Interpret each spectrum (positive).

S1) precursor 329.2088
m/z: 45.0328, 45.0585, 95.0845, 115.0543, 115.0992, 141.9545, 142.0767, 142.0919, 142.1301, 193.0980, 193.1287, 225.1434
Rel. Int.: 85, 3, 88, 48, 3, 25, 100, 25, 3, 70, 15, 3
ion: C2H5O+, -, C7H11+, C9H7+, -, -, C11H10+•, -, -, -, -, -
-> Ion formula C19H30NaO3+; adduct and structure open. This ion alone may not settle the call. Observed at 3.9 min.

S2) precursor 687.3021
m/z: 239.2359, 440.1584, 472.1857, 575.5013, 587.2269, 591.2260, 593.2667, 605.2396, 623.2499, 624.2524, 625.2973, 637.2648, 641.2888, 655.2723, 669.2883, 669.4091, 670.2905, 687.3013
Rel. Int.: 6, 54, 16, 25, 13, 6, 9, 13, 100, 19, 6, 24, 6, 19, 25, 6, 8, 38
ion: C16H31O+, C26H22N3O4+, C27H26N3O5+, -, -, C34H31N4O6+, C36H37N2O6+, C35H33N4O6+, C35H35N4O7+, -, C36H41N4O6+, C36H37N4O7+, -, C36H39N4O8+, C37H41N4O8+, -, -, C37H43N4O9+ precursor
-> Likely formula C37H42N4O9 ([M+H]+, ion C37H43N4O9+). Class: Tetrapyrroles and derivatives. Observed at 3.3 min.

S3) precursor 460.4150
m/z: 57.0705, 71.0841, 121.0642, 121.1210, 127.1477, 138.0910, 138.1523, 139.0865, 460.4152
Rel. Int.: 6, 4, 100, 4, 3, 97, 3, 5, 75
ion: C4H9+, -, C8H9O+, -, -, C8H12NO+, -, -, C30H54NO2+ precursor
-> Ion formula C30H54NO2+; adduct and structure open. Observed at 6.6 min.

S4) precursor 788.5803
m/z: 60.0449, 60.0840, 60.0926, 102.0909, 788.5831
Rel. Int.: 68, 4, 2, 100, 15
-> Unknown. Observed at 8.2 min.

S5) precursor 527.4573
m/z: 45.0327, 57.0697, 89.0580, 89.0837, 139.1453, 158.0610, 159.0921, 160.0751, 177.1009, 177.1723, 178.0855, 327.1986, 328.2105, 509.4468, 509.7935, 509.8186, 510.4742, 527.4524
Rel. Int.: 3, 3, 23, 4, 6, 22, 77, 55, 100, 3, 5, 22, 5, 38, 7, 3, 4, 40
ion: -, -, -, -, -, -, C10H11N2+, C10H10NO+, C10H13N2O+, -, C10H12NO2+, -, -, C34H57N2O+, -, -, -, C34H59N2O2+ precursor
-> Likely formula C34H58N2O2 ([M+H]+, ion C34H59N2O2+). Class: Indoles and derivatives. Observed at 7.9 min.
Ranked candidates for C34H58N2O2 [M+H]+: N-lignoceroyl-5-hydroxytryptamide, CCCCCCCCCCCCCCCCCCCCCCCC(=O)NCCc1c[nH]c2ccc(O)cc12 0.22; other 0.78

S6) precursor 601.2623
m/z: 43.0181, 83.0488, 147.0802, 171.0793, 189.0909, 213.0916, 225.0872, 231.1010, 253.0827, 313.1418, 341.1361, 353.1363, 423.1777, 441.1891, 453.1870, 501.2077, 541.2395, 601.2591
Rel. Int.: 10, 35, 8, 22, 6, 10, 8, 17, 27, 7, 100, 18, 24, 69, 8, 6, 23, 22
ion: C2H3O+, C5H7O+, C10H11O+, C12H11O+, C12H13O2+, C14H13O2+, C13H14NaO2+, C14H15O3+, C14H14NaO3+, -, -, -, C23H28NaO6+, -, C24H30NaO7+, -, C28H38NaO9+, C30H42NaO11+ precursor
-> Likely formula C30H42O11 ([M+Na]+, ion C30H42NaO11+). Observed at 3.3 min.

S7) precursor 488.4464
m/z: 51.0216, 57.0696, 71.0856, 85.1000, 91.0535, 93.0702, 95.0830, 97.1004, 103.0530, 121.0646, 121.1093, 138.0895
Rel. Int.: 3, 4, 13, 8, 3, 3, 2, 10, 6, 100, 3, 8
ion: -, C4H9+, C5H11+, C6H13+, C7H7+, C7H9+, -, C7H13+, C8H7+, C8H9O+, -, -
-> Neutral formula C32H57NO2 ([M+H]+); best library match N-Tetracosanoyltyramine, SMILES CCCCCCCCCCCCCCCCCCCCCCCC(=O)NCCc1ccc(O)cc1. Branching and double-bond position are not determined by this spectrum. Observed at 7.3 min.

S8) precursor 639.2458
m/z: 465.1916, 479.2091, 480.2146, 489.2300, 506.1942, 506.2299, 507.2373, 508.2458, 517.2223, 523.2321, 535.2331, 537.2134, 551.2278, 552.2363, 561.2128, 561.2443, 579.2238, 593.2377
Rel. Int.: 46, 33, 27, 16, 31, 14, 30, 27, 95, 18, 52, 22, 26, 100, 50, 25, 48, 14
ion: -, -, -, -, C32H28NO5+, -, -, C33H34NO4+, -, -, -, C31H29N4O5+, C32H31N4O5+, C34H34NO6+, C33H29N4O5+, -, C33H31N4O6+, C34H33N4O6+
-> Likely formula C35H34N4O8 ([M+H]+, ion C35H35N4O8+). Class: Tetrapyrroles and derivatives. Observed at 3.7 min.

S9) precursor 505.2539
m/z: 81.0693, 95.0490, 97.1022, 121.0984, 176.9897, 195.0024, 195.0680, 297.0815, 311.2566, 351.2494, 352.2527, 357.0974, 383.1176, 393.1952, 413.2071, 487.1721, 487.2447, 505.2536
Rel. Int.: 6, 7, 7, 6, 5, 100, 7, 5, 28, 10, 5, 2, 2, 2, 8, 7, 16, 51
ion: C6H9+, C6H7O+, -, -, -, C3H9NaO6P+, -, -, -, -, -, -, -, -, -, -, C22H41NaO8P+, C22H43NaO9P+ precursor
-> [M+Na]+ of LPG 16:1, C22H43O9P. Observed at 9.9 min.

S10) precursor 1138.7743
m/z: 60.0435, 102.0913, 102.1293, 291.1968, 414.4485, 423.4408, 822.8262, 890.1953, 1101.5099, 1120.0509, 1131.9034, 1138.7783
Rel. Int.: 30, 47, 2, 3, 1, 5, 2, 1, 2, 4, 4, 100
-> No annotation. Observed at 7.0 min.

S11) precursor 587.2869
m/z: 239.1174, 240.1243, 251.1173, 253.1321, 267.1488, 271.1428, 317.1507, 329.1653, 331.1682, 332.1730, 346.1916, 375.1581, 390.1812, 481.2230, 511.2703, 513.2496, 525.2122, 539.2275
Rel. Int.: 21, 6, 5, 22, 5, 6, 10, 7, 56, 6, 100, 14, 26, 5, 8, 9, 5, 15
ion: C15H15N2O+, -, C16H15N2O+, C16H17N2O+, C17H19N2O+, C16H19N2O2+, -, C22H21N2O+, C23H23O2+, -, -, C24H23O4+, -, C29H29N4O3+, C31H35N4O3+, C30H33N4O4+, C30H29N4O5+, C31H31N4O5+
-> Likely formula C33H38N4O6 ([M+H]+, ion C33H39N4O6+). Observed at 4.0 min.
Ranked candidates for C33H38N4O6 [M+H]+: CCC1=C(C)C(=Cc2[nH]c(C=C3N=C(C=C4NC(=O)C(C)=C4CC)C(C)=C3CCC(=O)O)c(CCC(=O)O)c2C)NC1=O 0.07; CCC1=C(C)C(=O)NC1=CC1=NC(=Cc2[nH]c(C=C3NC(=O)C(C)=C3CC)c(C)c2CCC(=O)O)C(CCC(=O)O)=C1C 0.05; other 0.88

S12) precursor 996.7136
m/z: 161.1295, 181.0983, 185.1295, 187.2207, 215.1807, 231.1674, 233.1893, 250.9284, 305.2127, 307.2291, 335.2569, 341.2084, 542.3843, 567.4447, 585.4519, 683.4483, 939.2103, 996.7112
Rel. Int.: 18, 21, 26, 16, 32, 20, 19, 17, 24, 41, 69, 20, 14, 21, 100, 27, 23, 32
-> Not annotated. Observed at 8.2 min.

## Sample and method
Organism: Thapsia garganica
Preparation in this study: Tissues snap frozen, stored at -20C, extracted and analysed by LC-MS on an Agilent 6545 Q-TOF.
Dataset: Thapsia Chemical Defense
